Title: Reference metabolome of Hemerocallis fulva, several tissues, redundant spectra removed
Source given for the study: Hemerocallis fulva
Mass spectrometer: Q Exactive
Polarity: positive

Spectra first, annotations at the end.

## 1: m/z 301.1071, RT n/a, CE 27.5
strong (>30%): 107.0496 [C7H7O+]
medium (5-30%): 195.0654 [C10H11O4+] 301.1079 [precursor]
weak (<5%): 67.0551 79.0549 81.0706 91.0548 93.0705 95.0498 105.0703 107.0860 119.0859 [C9H11+] 145.1010 177.0547
## 2: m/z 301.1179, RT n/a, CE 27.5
strong (>30%): 85.0290 [C4H5O2+] 105.0704 [C8H9+] 107.0495 [C7H7O+] 119.0857 [C9H11+] 226.0673 241.0978 [C14H13N2O2+ (C2H4O2 lost)] 255.1128 [C15H15N2O2+ (CH2O2 lost)] 283.1078 [C16H15N2O3+ (H2O lost)]
medium (5-30%): 56.9657 81.0706 [C6H9+] 93.0705 [C7H9+] 121.0650 [C8H9O+] 145.1011 [C11H13+] 227.1178 [C14H15N2O+ (C2H2O3 lost)]
## 3: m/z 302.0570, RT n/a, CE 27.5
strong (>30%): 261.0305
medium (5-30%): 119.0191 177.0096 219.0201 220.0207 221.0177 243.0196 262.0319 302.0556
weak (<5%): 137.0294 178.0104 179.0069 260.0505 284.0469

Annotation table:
1 (301.1071): Composition C17H17O5+; not identified further.
2 (301.1179): Ion formula probably C16H17N2O4+.
3 (302.0570): Unknown.
